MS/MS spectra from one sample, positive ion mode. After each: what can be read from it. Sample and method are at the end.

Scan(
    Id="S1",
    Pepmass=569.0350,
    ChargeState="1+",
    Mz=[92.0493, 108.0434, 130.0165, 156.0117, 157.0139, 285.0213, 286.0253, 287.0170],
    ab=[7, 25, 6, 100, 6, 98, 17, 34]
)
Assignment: The ion is C20H19Cl2N8O4S2+. Confidence 0.99. Elutes at 2.5 min.
Peak formulas, by exact mass: 92.0493 C6H6N+; 108.0434 C6H6NO+; 130.0165 C4H5ClN3+; 156.0117 C6H6NO2S+

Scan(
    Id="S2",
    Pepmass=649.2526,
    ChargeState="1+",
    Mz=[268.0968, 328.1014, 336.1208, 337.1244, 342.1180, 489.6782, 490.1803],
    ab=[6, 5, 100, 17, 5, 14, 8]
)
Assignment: The ion is C36H38N2NaO8+. Confidence 0.91. Elutes at 3.9 min.
Peak formulas, by exact mass: 268.0968 C16H14NO3+; 342.1180 C15H20NO8+

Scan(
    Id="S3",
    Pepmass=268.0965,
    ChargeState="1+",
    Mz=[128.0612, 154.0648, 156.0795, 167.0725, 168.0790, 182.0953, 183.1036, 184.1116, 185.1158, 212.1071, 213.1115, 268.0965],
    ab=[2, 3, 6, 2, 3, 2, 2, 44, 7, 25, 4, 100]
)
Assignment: The ion is C16H14NO3+. Class: Coumarins and derivatives. Possibly formed in the source. Confidence 0.99. Elutes at 3.8 min.
Peak formulas, by exact mass: 154.0648 C11H8N+; 156.0795 C11H10N+; 182.0953 C13H12N+; 184.1116 C13H14N+; 212.1071 C14H14NO+; 268.0965 C16H14NO3+ (precursor)

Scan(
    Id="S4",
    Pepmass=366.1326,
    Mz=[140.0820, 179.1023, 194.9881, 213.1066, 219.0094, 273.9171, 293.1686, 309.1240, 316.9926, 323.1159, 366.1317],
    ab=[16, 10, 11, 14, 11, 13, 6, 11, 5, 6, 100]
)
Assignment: Not annotated. Elutes at 3.5 min.

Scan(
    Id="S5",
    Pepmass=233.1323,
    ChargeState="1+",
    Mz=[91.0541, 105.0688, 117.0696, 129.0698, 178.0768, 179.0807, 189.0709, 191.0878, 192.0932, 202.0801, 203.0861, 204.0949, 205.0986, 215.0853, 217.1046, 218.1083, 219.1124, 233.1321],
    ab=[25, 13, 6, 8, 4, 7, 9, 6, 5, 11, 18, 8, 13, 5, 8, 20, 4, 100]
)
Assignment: The ion is C18H17+. Confidence 0.91. Elutes at 3.1 min.
Peak formulas, by exact mass: 91.0541 C7H7+; 105.0688 C8H9+; 117.0696 C9H9+; 129.0698 C10H9+; 178.0768 C14H10+•; 189.0709 C15H9+; 192.0932 C15H12+•; 203.0861 C16H11+; 218.1083 C17H14+•; 233.1321 C18H17+ (precursor)

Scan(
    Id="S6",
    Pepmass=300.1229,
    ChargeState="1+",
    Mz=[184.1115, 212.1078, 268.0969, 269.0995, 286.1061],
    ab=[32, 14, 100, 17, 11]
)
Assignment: C17H18NO4+; most likely C17H17NO4 as [M+H]+. No structure assigned. Confidence 0.99. Elutes at 3.5 min.
Chance of each structure for C17H17NO4 [M+H]+: COC(=O)c1cc2cc3c4c(c2oc1=O)CCCN4CCC3 (in silico) (0.20); not listed (0.80)
Peak formulas, by exact mass: 184.1115 C13H14N+; 212.1078 C14H14NO+; 268.0969 C16H14NO3+; 286.1061 C16H16NO4+

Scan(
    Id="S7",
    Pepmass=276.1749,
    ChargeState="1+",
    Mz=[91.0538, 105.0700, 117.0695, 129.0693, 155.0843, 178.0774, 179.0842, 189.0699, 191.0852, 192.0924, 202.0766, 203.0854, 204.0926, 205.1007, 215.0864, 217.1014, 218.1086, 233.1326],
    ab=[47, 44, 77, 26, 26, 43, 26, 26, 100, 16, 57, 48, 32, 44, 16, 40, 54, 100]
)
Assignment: The ion is C20H22N+. Confidence 0.92. Elutes at 3.1 min.
Peak formulas, by exact mass: 91.0538 C7H7+; 105.0700 C8H9+; 117.0695 C9H9+; 129.0693 C10H9+; 155.0843 C12H11+; 178.0774 C14H10+•; 179.0842 C14H11+; 189.0699 C15H9+; 191.0852 C15H11+; 192.0924 C15H12+•; 202.0766 C16H10+•; 203.0854 C16H11+; 204.0926 C16H12+•; 205.1007 C16H13+; 217.1014 C17H13+; 218.1086 C17H14+•; 233.1326 C18H17+

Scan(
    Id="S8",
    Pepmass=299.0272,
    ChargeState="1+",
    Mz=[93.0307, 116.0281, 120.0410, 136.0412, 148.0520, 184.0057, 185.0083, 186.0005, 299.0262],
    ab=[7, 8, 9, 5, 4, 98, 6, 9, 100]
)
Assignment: C10H11N4O3S2+; most likely C10H10N4O3S2 as [M+H]+. No structure assigned. Class: Benzene and substituted derivatives. Confidence 0.94. Elutes at 2.5 min.
Chance of each structure for C10H10N4O3S2 [M+H]+: Cc1nnc(NS(=O)(=O)c2ccc(NC=O)cc2)s1 (in silico) (0.22); not listed (0.78)
Peak formulas, by exact mass: 116.0281 C3H6N3S+; 184.0057 C7H6NO3S+; 299.0262 C10H11N4O3S2+ (precursor)

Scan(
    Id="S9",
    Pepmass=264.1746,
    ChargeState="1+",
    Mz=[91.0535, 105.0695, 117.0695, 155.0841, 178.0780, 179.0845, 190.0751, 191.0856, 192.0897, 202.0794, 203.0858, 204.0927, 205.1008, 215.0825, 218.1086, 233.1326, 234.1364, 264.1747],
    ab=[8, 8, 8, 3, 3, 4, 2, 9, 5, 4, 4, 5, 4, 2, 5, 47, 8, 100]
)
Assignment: The ion is C19H22N+. Confidence 1.00. Elutes at 3.1 min.
Peak formulas, by exact mass: 91.0535 C7H7+; 105.0695 C8H9+; 117.0695 C9H9+; 179.0845 C14H11+; 191.0856 C15H11+; 205.1008 C16H13+; 218.1086 C17H14+•; 233.1326 C18H17+; 264.1747 C19H22N+ (precursor)

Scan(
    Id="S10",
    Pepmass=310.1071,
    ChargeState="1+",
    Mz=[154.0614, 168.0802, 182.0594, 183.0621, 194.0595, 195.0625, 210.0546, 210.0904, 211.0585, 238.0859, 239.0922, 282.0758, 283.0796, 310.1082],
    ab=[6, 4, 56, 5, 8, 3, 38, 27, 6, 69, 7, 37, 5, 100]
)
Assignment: Ion formula probably C18H16NO4+. Confidence 0.58. Elutes at 2.4 min.
Peak formulas, by exact mass: 168.0802 C12H10N+; 182.0594 C12H8NO+; 194.0595 C13H8NO+; 210.0546 C13H8NO2+; 210.0904 C14H12NO+; 238.0859 C15H12NO2+; 282.0758 C16H12NO4+; 310.1082 C18H16NO4+ (precursor)

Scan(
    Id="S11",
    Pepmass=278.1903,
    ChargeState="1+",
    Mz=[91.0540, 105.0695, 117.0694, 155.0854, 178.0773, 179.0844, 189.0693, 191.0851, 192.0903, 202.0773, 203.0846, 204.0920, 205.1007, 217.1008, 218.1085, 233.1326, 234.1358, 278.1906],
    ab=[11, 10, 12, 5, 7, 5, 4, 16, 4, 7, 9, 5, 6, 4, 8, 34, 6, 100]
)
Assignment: The ion is C20H24N+. Confidence 1.00. Elutes at 3.1 min.
Peak formulas, by exact mass: 91.0540 C7H7+; 105.0695 C8H9+; 117.0694 C9H9+; 155.0854 C12H11+; 178.0773 C14H10+•; 179.0844 C14H11+; 191.0851 C15H11+; 204.0920 C16H12+•; 205.1007 C16H13+; 218.1085 C17H14+•; 233.1326 C18H17+; 278.1906 C20H24N+ (precursor)

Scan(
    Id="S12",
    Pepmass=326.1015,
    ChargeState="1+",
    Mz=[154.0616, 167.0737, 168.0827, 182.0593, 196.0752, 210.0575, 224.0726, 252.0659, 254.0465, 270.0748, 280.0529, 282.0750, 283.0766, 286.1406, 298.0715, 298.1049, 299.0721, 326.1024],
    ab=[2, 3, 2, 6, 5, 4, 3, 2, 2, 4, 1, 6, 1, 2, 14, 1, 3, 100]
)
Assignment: The ion is C18H16NO5+. Confidence 0.97. Elutes at 2.5 min.
Peak formulas, by exact mass: 154.0616 C8H10O3+•; 167.0737 C12H9N+•; 182.0593 C12H8NO+; 196.0752 C13H10NO+; 252.0659 C15H10NO3+; 270.0748 C15H12NO4+; 282.0750 C16H12NO4+; 298.0715 C16H12NO5+; 326.1024 C18H16NO5+ (precursor)
